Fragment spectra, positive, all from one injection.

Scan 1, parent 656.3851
  [99.0441,100.0] <C5H7O2+>
  [89.0598,24.8] <C4H9O2+>
  [133.0860,20.0] <C6H13O3+>
  [303.1803,5.4] <C15H27O6+>
  [99.0805,5.4] <C6H11O+>
  [87.0442,4.8] <C4H7O2+>
  [81.0700,4.7] <C6H9+>
  [143.0704,3.9]
  [177.1124,2.6]
Annotation: Likely formula C30H54O14 ([M+NH4]+, ion C30H58NO14+). Confidence 0.99. RT = 504 s

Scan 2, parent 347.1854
  [347.1848,100.0] <precursor>
  [329.1745,63.4] <C20H25O4+ loss of H2O>
  [241.1590,62.5] <C17H21O+ loss of C3H6O4>
  [119.0856,58.1] <C9H11+>
  [105.0700,55.1] <C8H9+>
  [107.0856,49.1] <C8H11+>
  [95.0856,45.8] <C7H11+>
  [151.0755,44.4] <C9H11O2+ loss of C11H16O3>
  [81.0700,44.3] <C6H9+>
  [93.0700,44.0] <C7H9+>
  [145.1013,43.6] <C11H13+>
  [157.1013,43.6] <C12H13+ loss of C8H14O5>
  [131.0855,43.4] <C10H11+>
  [149.0963,42.3] <C10H13O+ loss of C10H14O4>
  [329.2120,41.1]
  [129.0548,40.3] <C6H9O3+>
  [101.0597,38.5] <C5H9O2+>
  [161.0962,38.0] <C11H13O+ loss of C9H14O4>
Annotation: Composition C20H27O5+; not identified further. Confidence 0.99. RT = 513 s

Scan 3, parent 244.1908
  [212.1644,100.0] <C12H22NO2+ loss of CH4O>
  [149.1325,29.9] <C11H17+ loss of C2H9NO3>
  [166.1590,23.5] <C11H20N+ loss of C2H6O3>
  [167.1430,14.4] <C11H19O+ loss of C2H7NO2>
  [194.1538,13.1] <C12H20NO+ loss of CH6O2>
  [83.0856,7.8] <C6H11+ loss of C7H15NO3>
  [93.0699,7.4] <C7H9+ loss of C6H17NO3>
  [81.0700,7.0] <C6H9+ loss of C7H17NO3>
  [159.1168,6.3] <C12H15+ loss of CH11NO3>
  [107.0855,6.0] <C8H11+ loss of C5H15NO3>
  [184.1695,5.1] <C11H22NO+ loss of C2H4O2>
  [121.1011,5.0] <C9H13+ loss of C4H13NO3>
  [177.1272,4.4] <C12H17O+ loss of CH9NO2>
  [111.0804,3.8]
  [95.0855,3.8]
  [97.0648,3.5]
  [109.1012,2.9]
  [135.1167,2.8]
Annotation: Likely formula C13H25NO3 ([M+H]+, ion C13H26NO3+). Likely class: Fatty Acyls. Confidence 1.00. RT = 502 s

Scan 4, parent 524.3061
  [99.0441,100.0] <C5H7O2+>
  [99.0804,11.3] <C6H11O+>
  [259.1541,10.6] <C13H23O5+>
  [81.0701,9.1] <C6H9+>
  [215.1278,8.8] <C11H19O4+>
  [89.0598,6.9] <C4H9O2+>
  [143.1068,6.2] <C8H15O2+>
  [401.2174,4.7]
  [143.0704,4.4] <C7H11O3+>
  [187.1328,4.3] <C10H19O3+>
  [87.0442,3.8]
  [83.0857,2.1]
  [231.1216,2.0]
Annotation: Likely formula C24H42O11 ([M+NH4]+, ion C24H46NO11+). Confidence 0.94. RT = 499 s

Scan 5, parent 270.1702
  [102.0550,100.0] <C4H8NO2+ loss of C10H16O2>
  [169.1224,78.7] <C10H17O2+ loss of C4H7NO2>
  [127.1118,19.8] <C8H15O+ loss of C6H9NO3>
  [98.0601,10.0] <C5H8NO+ loss of C9H16O3>
  [109.1012,6.9] <C8H13+ loss of C6H11NO4>
  [212.1646,6.5] <C12H22NO2+ loss of C2H2O2>
  [253.1438,3.7]
  [203.1066,3.3]
  [207.1376,3.2]
  [235.1334,3.1]
  [235.1692,3.0]
  [175.1120,2.6]
  [224.1650,2.6]
  [135.0805,2.5]
  [133.1011,2.3]
  [84.0445,2.2]
  [252.1615,2.0]
  [81.0700,2.0]
Annotation: Likely formula C14H23NO4 ([M+H]+, ion C14H24NO4+). Confidence 0.91. RT = 506 s

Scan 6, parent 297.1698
  [193.1223,100.0] <C12H17O2+ loss of C4H8O3>
  [261.1485,42.1] <C16H21O3+ loss of 2 H2O>
  [109.0648,23.8] <C7H9O+ loss of C9H16O4>
  [219.1381,22.0] <C14H19O2+ loss of C2H6O3>
  [205.1223,22.0] <C13H17O2+ loss of C3H8O3>
  [187.1117,21.9] <C13H15O+ loss of C3H10O4>
  [233.1170,19.4] <C14H17O3+ loss of C2H8O2>
  [243.1382,18.4] <C16H19O2+ loss of 3 H2O>
  [81.0701,17.8] <C6H9+>
  [265.1436,17.2] <C15H21O4+ loss of CH4O>
  [151.0754,17.2] <C9H11O2+ loss of C7H14O3>
  [107.0854,17.1] <C8H11+ loss of C8H14O5>
  [145.1013,17.0] <C11H13+ loss of C5H12O5>
  [95.0855,16.4] <C7H11+>
  [279.1582,15.5]
  [159.1168,14.2] <C12H15+ loss of C4H10O5>
  [93.0700,14.1] <C7H9+>
  [119.0855,13.9] <C9H11+ loss of C7H14O5>
Annotation: Composition C16H25O5+; not identified further. Confidence 1.00. RT = 500 s

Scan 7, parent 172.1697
  [172.1696,100.0] <precursor>
  [109.1012,19.9] <C8H13+ loss of C2H9NO>
  [130.1591,19.5] <C8H20N+ loss of C2H2O>
  [116.1070,18.3] <C6H14NO+ loss of C4H8>
  [155.1067,3.2]
  [95.0857,1.7] <C7H11+ loss of C3H11NO>
  [119.0854,1.5]
  [148.9772,1.2]
  [81.0701,1.2] <C6H9+ loss of C4H13NO>
  [130.9666,1.2]
  [83.0858,1.1] <C6H11+ loss of C4H11NO>
  [111.0805,0.9]
  [137.0962,0.9]
  [91.0544,0.7]
  [101.1154,0.6]
  [93.0699,0.6]
  [85.0650,0.5]
Annotation: Likely formula C10H21NO ([M+H]+, ion C10H22NO+). Confidence 0.97. RT = 511 s.
Possible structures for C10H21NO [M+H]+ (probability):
N,N-Dibutylacetamide, CCCCN(CCCC)C(C)=O: 14%
not listed: 86%

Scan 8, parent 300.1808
  [205.1223,100.0] <C13H17O2+ loss of C2H9NO3>
  [237.1486,48.1] <C14H21O3+ loss of CH5NO2>
  [251.1279,42.0] <C14H19O4+ loss of CH7NO>
  [159.1169,37.1] <C12H15+ loss of C3H11NO5>
  [189.1274,25.5] <C13H17O+ loss of C2H9NO4>
  [283.1540,21.8] <C15H23O5+ loss of NH3>
  [177.1273,17.7] <C12H17O+ loss of C3H9NO4>
  [207.1379,15.5] <C13H19O2+ loss of C2H7NO3>
  [161.1325,14.8] <C12H17+ loss of C3H9NO5>
  [165.0910,13.0] <C10H13O2+ loss of C5H13NO3>
  [269.1385,10.4] <C14H21O5+ loss of CH5N>
  [233.1173,10.2] <C14H17O3+ loss of CH9NO2>
  [187.1117,10.0] <C13H15O+ loss of C2H11NO4>
  [191.1066,9.0] <C12H15O2+ loss of C3H11NO3>
  [119.0855,7.7] <C9H11+ loss of C6H15NO5>
  [163.1118,6.8] <C11H15O+ loss of C4H11NO4>
  [147.1169,6.0] <C11H15+ loss of C4H11NO5>
  [149.0962,5.7] <C10H13O+ loss of C5H13NO4>
Annotation: Likely formula C15H22O5 ([M+NH4]+, ion C15H26NO5+). Confidence 0.99. RT = 498 s

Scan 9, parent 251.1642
  [223.1332,100.0] <C13H19O3+ loss of C2H4>
  [167.0703,73.3] <C9H11O3+ loss of C6H12>
  [219.1380,64.6] <C14H19O2+ loss of CH4O>
  [205.1587,62.8] <C14H21O+ loss of CH2O2>
  [191.1431,61.2] <C13H19O+ loss of C2H4O2>
  [223.1685,52.3] <C14H23O2+ loss of CO>
  [95.0856,46.2] <C7H11+ loss of C8H12O3>
  [233.1537,45.3] <C15H21O2+ loss of H2O>
  [125.0597,42.8] <C7H9O2+ loss of C8H14O>
  [121.1012,42.7] <C9H13+ loss of C6H10O3>
  [107.0855,36.9] <C8H11+ loss of C7H12O3>
  [187.1482,35.2] <C14H19+ loss of CH2O2 + H2O>
  [177.0911,35.0] <C11H13O2+ loss of C4H10O>
  [173.1326,34.5] <C13H17+ loss of C2H6O3>
  [177.1638,32.5] <C13H21+ loss of C2H2O3>
  [145.1012,32.3] <C11H13+ loss of C4H10O3>
  [111.0441,31.5] <C6H7O2+ loss of C9H16O>
  [159.1169,28.6] <C12H15+ loss of C3H8O3>
Annotation: Likely formula C15H22O3 ([M+H]+, ion C15H23O3+). Confidence 0.93. RT = 525 s

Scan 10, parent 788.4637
  [99.0441,100.0] <C5H7O2+>
  [89.0598,21.4] <C4H9O2+>
  [133.0859,15.7] <C6H13O3+>
  [143.0704,4.0] <C7H11O3+>
  [87.0441,3.7]
  [81.0700,3.2]
  [177.1124,2.6]
  [99.0804,2.6]
  [357.1908,2.2]
Annotation: Likely formula C36H66O17 ([M+NH4]+, ion C36H70NO17+). Confidence 0.95. RT = 520 s

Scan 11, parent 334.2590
  [249.1850,100.0] <C16H25O2+ loss of CH11NO3>
  [281.2112,97.9] <C17H29O3+ loss of 2 H2O + NH3>
  [113.0961,78.9] <C7H13O+>
  [203.1795,73.6] <C15H23+ loss of C2H13NO5>
  [85.1013,60.3] <C6H13+>
  [157.0861,51.2] <C8H13O3+ loss of C9H23NO2>
  [95.0856,42.7] <C7H11+>
  [165.1274,40.5] <C11H17O+ loss of C6H19NO4>
  [267.1956,35.9] <C16H27O3+ loss of CH9NO2>
  [107.0855,35.0] <C8H11+>
  [119.0856,34.3] <C9H11+>
  [155.1067,34.2] <C9H15O2+ loss of C8H21NO3>
  [111.0805,32.6] <C7H11O+>
  [143.0704,32.1] <C7H11O3+ loss of C10H25NO2>
  [139.0754,29.4] <C8H11O2+ loss of C9H25NO3>
  [221.1901,28.8] <C15H25O+ loss of C2H11NO4>
  [231.1745,28.5] <C16H23O+ loss of CH13NO4>
  [133.1012,28.4] <C10H13+>
Annotation: Likely formula C17H32O5 ([M+NH4]+, ion C17H36NO5+). Confidence 0.90. RT = 513 s

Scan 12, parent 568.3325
  [99.0441,100.0] <C5H7O2+>
  [133.0859,32.9] <C6H13O3+>
  [89.0598,25.4] <C4H9O2+>
  [303.1804,12.0] <C15H27O6+>
  [401.2171,7.7]
  [81.0701,5.9] <C6H9+>
  [99.0804,5.3] <C6H11O+>
  [87.0442,4.7] <C4H7O2+>
  [143.0703,4.7] <C7H11O3+>
  [231.1591,3.3]
  [231.1230,2.3]
Annotation: Likely formula C26H46O12 ([M+NH4]+, ion C26H50NO12+). Confidence 0.98. RT = 502 s

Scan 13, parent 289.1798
  [271.1693,100.0] <C18H23O2+ loss of H2O>
  [151.0755,81.4] <C9H11O2+ loss of C9H14O>
  [289.1797,42.6] <precursor>
  [212.1646,41.7]
  [85.0285,37.7] <C4H5O2+>
  [133.1012,32.0] <C10H13+ loss of C8H12O3>
  [221.1537,23.4] <C14H21O2+ loss of C4H4O>
  [191.1066,19.0] <C12H15O2+ loss of C6H10O>
  [125.0598,17.7] <C7H9O2+ loss of C11H16O>
  [187.1482,17.3] <C14H19+ loss of C4H6O3>
  [145.1013,17.1] <C11H13+ loss of C7H12O3>
  [109.0649,14.9] <C7H9O+ loss of C11H16O2>
  [165.0911,14.1] <C10H13O2+ loss of C8H12O>
  [177.0912,13.1] <C11H13O2+ loss of C7H12O>
  [229.1584,12.0] <C16H21O+ loss of C2H4O2>
  [213.1277,11.9] <C15H17O+ loss of C3H8O2>
  [171.1169,11.7] <C13H15+ loss of C5H10O3>
  [229.1228,9.7] <C15H17O2+ loss of C3H8O>
Annotation: Composition C18H25O3+; not identified further. Confidence 1.00. RT = 503 s

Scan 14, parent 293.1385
  [261.1122,100.0] <C15H17O4+ loss of CH4O>
  [243.1016,92.8] <C15H15O3+ loss of CH6O2>
  [215.1068,74.7] <C14H15O2+ loss of C2H6O3>
  [233.1172,61.9] <C14H17O3+ loss of C2H4O2>
  [141.0546,43.0] <C7H9O3+ loss of C9H12O2>
  [293.1387,27.2] <precursor>
  [275.1280,22.9] <C16H19O4+ loss of H2O>
  [97.0648,22.8] <C6H9O+ loss of C10H12O4>
  [219.1016,21.1] <C13H15O3+ loss of C3H6O2>
  [193.0495,20.6] <C10H9O4+ loss of C6H12O>
  [201.0910,20.4] <C13H13O2+ loss of C3H8O3>
  [149.0598,19.3] <C9H9O2+ loss of C7H12O3>
  [187.1117,19.0] <C13H15O+ loss of C3H6O4>
  [165.0547,18.0] <C9H9O3+ loss of C7H12O2>
  [159.1169,16.1] <C12H15+ loss of C4H6O5>
  [225.0911,12.2] <C15H13O2+ loss of CH8O3>
  [205.1223,11.9] <C13H17O2+ loss of C3H4O3>
  [181.0496,11.9] <C9H9O4+ loss of C7H12O>
Annotation: Composition C16H21O5+; not identified further. Confidence 1.00. RT = 499 s

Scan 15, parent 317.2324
  [113.0961,100.0] <C7H13O+>
  [249.1849,90.7] <C16H25O2+ loss of CH8O3>
  [85.1013,90.5] <C6H13+>
  [203.1794,78.4] <C15H23+ loss of C2H10O5>
  [95.0855,75.6] <C7H11+>
  [107.0855,68.6] <C8H11+>
  [119.0855,67.3] <C9H11+ loss of C8H22O5>
  [157.0860,60.9] <C8H13O3+ loss of C9H20O2>
  [111.0804,56.9] <C7H11O+>
  [165.1275,56.3] <C11H17O+ loss of C6H16O4>
  [93.0699,52.7] <C7H9+>
  [133.1012,52.3] <C10H13+ loss of C7H20O5>
  [143.0703,46.4] <C7H11O3+ loss of C10H22O2>
  [137.0961,44.7] <C9H13O+ loss of C8H20O4>
  [155.1066,44.6] <C9H15O2+ loss of C8H18O3>
  [139.0753,43.0] <C8H11O2+ loss of C9H22O3>
  [97.0648,42.6] <C6H9O+>
  [91.0542,41.5] <C7H7+>
Annotation: Likely formula C17H32O5 ([M+H]+, ion C17H33O5+). Confidence 0.97. RT = 515 s

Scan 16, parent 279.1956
  [279.1953,100.0] <precursor>
  [247.1693,42.6] <C16H23O2+ loss of CH4O>
  [149.0962,39.8] <C10H13O+ loss of C7H14O2>
  [205.1587,25.7] <C14H21O+ loss of C3H6O2>
  [163.1118,23.8] <C11H15O+ loss of C6H12O2>
  [145.1012,21.1] <C11H13+ loss of C6H14O3>
  [159.1169,16.8] <C12H15+ loss of C5H12O3>
  [219.1742,16.5] <C15H23O+ loss of C2H4O2>
  [191.1066,15.0] <C12H15O2+ loss of C5H12O>
  [177.0910,14.5] <C11H13O2+ loss of C6H14O>
  [173.0961,14.4]
  [135.0804,14.0] <C9H11O+ loss of C8H16O2>
  [107.0855,14.0] <C8H11+ loss of C9H16O3>
  [131.0855,13.5] <C10H11+ loss of C7H16O3>
  [223.1328,12.3] <C13H19O3+ loss of C4H8>
  [187.1481,11.8] <C14H19+ loss of C3H8O3>
  [203.1431,11.4] <C14H19O+ loss of C3H8O2>
  [121.1012,11.2] <C9H13+ loss of C8H14O3>
Annotation: Composition C17H27O3+; not identified further. Confidence 1.00. RT = 517 s

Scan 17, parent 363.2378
  [111.0441,100.0] <C6H7O2+>
  [173.0812,94.7] <C8H13O4+ loss of C10H22O3>
  [101.0598,83.6] <C5H9O2+>
  [163.1329,83.2] <C8H19O3+>
  [129.0546,77.0] <C6H9O3+>
  [89.0598,75.9] <C4H9O2+>
  [155.0704,75.4] <C8H11O3+>
  [147.0652,40.5] <C6H11O4+>
  [145.1223,33.3] <C8H17O2+>
  [107.0703,28.1] <C4H11O3+>
  [245.1373,27.7]
  [83.0492,26.8] <C5H7O+>
  [81.0701,22.2] <C6H9+>
  [95.0856,22.0] <C7H11+>
  [109.0648,21.3] <C7H9O+>
  [93.0699,20.2] <C7H9+>
  [107.0856,20.1] <C8H11+>
  [133.1012,19.6] <C10H13+>
Annotation: Likely formula C18H34O7 ([M+H]+, ion C18H35O7+). Confidence 0.95. RT = 517 s

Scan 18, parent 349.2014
  [149.0962,100.0] <C10H13O+>
  [121.0648,84.8] <C8H9O+>
  [331.1905,78.7] <C20H27O4+ loss of H2O>
  [349.2011,69.4] <precursor>
  [135.0805,68.4] <C9H11O+>
  [107.0855,59.5] <C8H11+>
  [313.1797,56.3] <C20H25O3+ loss of 2 H2O>
  [93.0700,51.2] <C7H9+>
  [119.0855,50.5] <C9H11+>
  [81.0701,48.7] <C6H9+>
  [133.1013,48.4] <C10H13+>
  [95.0855,47.5] <C7H11+>
  [163.0753,47.4] <C10H11O2+ loss of C10H18O3>
  [105.0699,42.3] <C8H9+>
  [145.1013,41.7] <C11H13+>
  [131.0855,40.7] <C10H11+>
  [109.0648,38.3] <C7H9O+>
  [109.1012,36.4] <C8H13+>
Annotation: Composition C20H29O5+; not identified further. Confidence 1.00. RT = 511 s

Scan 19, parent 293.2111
  [275.2007,100.0] <C18H27O2+ loss of H2O>
  [247.2057,28.4] <C17H27O+ loss of CH2O2>
  [293.2098,24.2] <precursor>
  [163.1118,21.5] <C11H15O+ loss of C7H14O2>
  [107.0855,12.6] <C8H11+ loss of C10H18O3>
  [147.1168,9.9] <C11H15+ loss of C7H14O3>
  [149.0961,9.8] <C10H13O+ loss of C8H16O2>
  [135.1168,9.5] <C10H15+ loss of C8H14O3>
  [151.1118,9.0] <C10H15O+ loss of C8H14O2>
  [257.1899,7.6] <C18H25O+ loss of 2 H2O>
  [121.1012,7.4] <C9H13+ loss of C9H16O3>
  [175.1481,7.2] <C13H19+ loss of C5H10O3>
  [119.0855,7.1] <C9H11+ loss of C9H18O3>
  [173.1324,6.9] <C13H17+ loss of C5H12O3>
  [95.0856,6.6] <C7H11+ loss of C11H18O3>
  [133.1012,6.5] <C10H13+ loss of C8H16O3>
  [159.1169,6.0] <C12H15+ loss of C6H14O3>
  [145.1011,5.9] <C11H13+ loss of C7H16O3>
Annotation: Composition C18H29O3+; not identified further. Confidence 1.00. RT = 516 s

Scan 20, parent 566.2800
  [155.0704,100.0] <C8H11O3+>
  [83.0494,82.2] <C5H7O+>
  [87.0442,48.8] <C4H7O2+>
  [169.0863,27.2] <C9H13O3+>
  [173.0813,26.2] <C8H13O4+>
  [101.0598,23.9] <C5H9O2+>
  [259.1175,19.3] <C12H19O6+>
  [273.1332,14.3] <C13H21O6+>
  [187.0967,12.5] <C9H15O4+>
  [191.0916,10.6] <C8H15O5+>
  [105.0547,9.0] <C4H9O3+>
  [99.0442,7.9] <C5H7O2+>
  [359.1720,7.3]
  [93.0701,7.2] <C7H9+>
  [255.1222,7.0] <C13H19O5+>
  [241.1051,6.5]
  [215.1280,6.2] <C11H19O4+>
  [345.1562,6.1]
Annotation: Likely formula C25H40O13 ([M+NH4]+, ion C25H44NO13+). Confidence 0.97. RT = 525 s

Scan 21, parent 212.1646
  [212.1645,100.0] <precursor>
  [166.1591,96.0] <C11H20N+ loss of CH2O2>
  [149.1326,67.1] <C11H17+ loss of CH5NO2>
  [83.0857,32.1] <C6H11+ loss of C6H11NO2>
  [81.0692,29.2] <C6H9+ loss of C6H13NO2>
  [93.0699,26.7] <C7H9+ loss of C5H13NO2>
  [107.0855,21.9] <C8H11+ loss of C4H11NO2>
  [167.1431,21.0] <C11H19O+ loss of CH3NO>
  [94.0652,17.7] <C6H8N+ loss of C6H14O2>
  [194.1536,17.0] <C12H20NO+ loss of H2O>
  [121.1012,16.1] <C9H13+ loss of C3H9NO2>
  [184.1696,14.3] <C11H22NO+ loss of CO>
  [95.0856,13.9] <C7H11+ loss of C5H11NO2>
  [97.0648,12.7] <C6H9O+ loss of C6H13NO>
  [111.0804,11.9] <C7H11O+ loss of C5H11NO>
  [119.0604,11.3]
  [159.1170,10.9] <C12H15+ loss of 2 H2O + NH3>
  [109.1012,10.8] <C8H13+ loss of C4H9NO2>
Annotation: Composition C12H22NO2+; not identified further. Confidence 1.00. RT = 503 s

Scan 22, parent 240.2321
  [240.2323,100.0] <precursor>
  [95.0856,6.5] <C7H11+ loss of C8H19NO>
  [109.1012,3.7] <C8H13+ loss of C7H17NO>
  [183.1745,3.6] <C12H23O+ loss of C3H7N>
  [81.0700,3.4] <C6H9+ loss of C9H21NO>
  [83.0857,1.7] <C6H11+ loss of C9H19NO>
  [85.1013,1.7] <C6H13+ loss of C9H17NO>
  [190.1672,1.4]
  [223.1695,1.3]
  [123.1169,1.2] <C9H15+ loss of C6H15NO>
  [121.1011,1.2] <C9H13+ loss of C6H17NO>
  [93.0701,1.1] <C7H9+ loss of C8H21NO>
  [107.0856,0.9] <C8H11+ loss of C7H19NO>
  [158.1906,0.9] <C10H24N+ loss of C5H6O>
  [105.0699,0.8] <C8H9+ loss of C7H21NO>
  [187.1484,0.8]
  [97.1012,0.7] <C7H13+ loss of C8H17NO>
  [180.1113,0.7]
Annotation: Composition C15H30NO+; not identified further. Confidence 1.00. RT = 519 s

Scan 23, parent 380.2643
  [163.1329,100.0] <C8H19O3+>
  [173.0809,83.0] <C8H13O4+>
  [111.0440,80.1] <C6H7O2+>
  [129.0546,61.2] <C6H9O3+>
  [89.0597,55.5] <C4H9O2+>
  [155.0703,52.9] <C8H11O3+>
  [101.0597,50.9] <C5H9O2+>
  [145.1223,41.4] <C8H17O2+>
  [245.1383,36.3]
  [147.0651,32.3] <C6H11O4+>
  [215.1277,27.8]
  [107.0703,23.5] <C4H11O3+>
  [217.1069,23.5]
  [201.1120,20.3] <C10H17O4+ loss of C8H21NO3>
  [255.1589,16.0]
  [83.0492,13.7] <C5H7O+>
  [143.0703,13.2] <C7H11O3+>
  [273.1693,13.0]
Annotation: Likely formula C18H34O7 ([M+NH4]+, ion C18H38NO7+). Confidence 1.00. RT = 517 s

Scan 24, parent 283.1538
  [223.1329,100.0] <C13H19O3+ loss of C2H4O2>
  [251.1279,37.4] <C14H19O4+ loss of CH4O>
  [167.0703,13.5] <C9H11O3+ loss of C6H12O2>
  [125.0597,9.8] <C7H9O2+ loss of C8H14O3>
  [123.0440,7.3] <C7H7O2+ loss of C8H16O3>
  [149.0598,3.2]
  [121.0648,3.1]
  [205.1224,2.3]
Annotation: Likely formula C15H22O5 ([M+H]+, ion C15H23O5+). Confidence 0.99. RT = 524 s

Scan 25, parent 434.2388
  [417.2122,100.0] <C20H33O9+ loss of NH3>
  [155.0703,94.6] <C8H11O3+>
  [173.0809,86.5] <C8H13O4+>
  [217.1071,63.6] <C10H17O5+>
  [111.0441,38.3] <C6H7O2+>
  [345.1545,27.3] <C16H25O8+ loss of C4H11NO>
  [129.0546,18.5] <C6H9O3+>
  [101.0597,10.2] <C5H9O2+>
  [83.0492,9.0] <C5H7O+>
  [227.1275,8.7] <C12H19O4+>
  [183.1016,7.3] <C10H15O3+>
  [147.0652,4.7] <C6H11O4+>
  [373.1858,4.4] <C18H29O8+ loss of C2H7NO>
  [199.0964,4.3] <C10H15O4+>
  [127.0753,3.6]
  [245.1382,2.4]
  [201.1120,2.3]
  [85.0649,2.1]
Annotation: Likely formula C20H32O9 ([M+NH4]+, ion C20H36NO9+). Confidence 0.98. RT = 523 s.
Possible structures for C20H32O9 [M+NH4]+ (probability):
O=C1CCCCC(=O)OCCOCCOC(=O)CCCCC(=O)OCCCCO1 (in silico): 15%
not listed: 85%

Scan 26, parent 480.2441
  [155.0703,100.0] <C8H11O3+>
  [87.0442,55.4] <C4H7O2+>
  [119.0703,27.7] <C5H11O3+>
  [259.1177,27.5] <C12H19O6+>
  [173.0810,26.9] <C8H13O4+>
  [205.1071,22.4] <C9H17O5+>
  [101.0598,22.3] <C5H9O2+>
  [291.1440,21.2] <C13H23O7+ loss of C8H15NO4>
  [241.1070,8.9] <C12H17O5+>
  [187.0966,6.9] <C9H15O4+>
  [99.0441,6.6] <C5H7O2+>
  [191.0915,6.5] <C8H15O5+>
  [377.1803,4.8] <C17H29O9+ loss of C4H9NO2>
  [345.1548,4.2] <C16H25O8+ loss of C5H13NO3>
  [105.0547,3.5]
  [273.1331,2.7]
Annotation: Likely formula C21H34O11 ([M+NH4]+, ion C21H38NO11+). Confidence 0.99. RT = 519 s.
Possible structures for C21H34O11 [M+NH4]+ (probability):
COC(=O)CC(C)OC(=O)CC(C)OC(=O)CC(C)OC(=O)CC(C)OC(=O)CC(C)O (in silico): 18%
not listed: 82%

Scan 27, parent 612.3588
  [99.0441,100.0] <C5H7O2+>
  [133.0860,26.9] <C6H13O3+>
  [89.0598,25.8] <C4H9O2+>
  [303.1804,8.6] <C15H27O6+>
  [81.0701,5.4] <C6H9+>
  [99.0805,5.1] <C6H11O+>
  [87.0442,4.8] <C4H7O2+>
  [445.2435,4.2]
  [143.0704,3.5]
  [231.1592,2.3]
Annotation: Likely formula C28H50O13 ([M+NH4]+, ion C28H54NO13+). Confidence 0.98. RT = 504 s

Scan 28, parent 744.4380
  [99.0441,100.0] <C5H7O2+>
  [89.0598,26.5] <C4H9O2+>
  [133.0860,15.5] <C6H13O3+>
  [99.0805,5.2] <C6H11O+>
  [81.0700,4.3] <C6H9+>
  [143.0704,4.2] <C7H11O3+>
  [87.0442,4.2] <C4H7O2+>
  [177.1123,4.2] <C8H17O4+>
  [347.2061,2.3]
  [231.1223,2.1]
Annotation: Likely formula C34H62O16 ([M+NH4]+, ion C34H66NO16+). Confidence 0.99. RT = 507 s

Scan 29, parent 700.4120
  [99.0441,100.0] <C5H7O2+>
  [89.0598,27.4] <C4H9O2+>
  [133.0860,13.8] <C6H13O3+>
  [99.0805,5.2] <C6H11O+>
  [87.0442,4.8] <C4H7O2+>
  [177.1123,4.8] <C8H17O4+>
  [81.0701,4.4] <C6H9+>
  [143.0704,4.1] <C7H11O3+>
  [347.2069,3.4]
  [303.1805,2.3]
  [489.2686,2.2]
  [231.1225,2.0]
Annotation: Likely formula C32H58O15 ([M+NH4]+, ion C32H62NO15+). Confidence 0.99. RT = 505 s

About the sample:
Source given for the study: environmental samples
Mass spectrometer: Q Exactive
Preparation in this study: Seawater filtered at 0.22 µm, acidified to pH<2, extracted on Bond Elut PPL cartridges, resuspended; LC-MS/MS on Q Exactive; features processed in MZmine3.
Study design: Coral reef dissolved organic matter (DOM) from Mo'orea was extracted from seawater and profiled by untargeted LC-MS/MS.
Sample: material: seawater DOM (PPL extract); setting: coral reef, Mo'orea; method: Q Exactive LC-MS/MS, PPL extract
Project: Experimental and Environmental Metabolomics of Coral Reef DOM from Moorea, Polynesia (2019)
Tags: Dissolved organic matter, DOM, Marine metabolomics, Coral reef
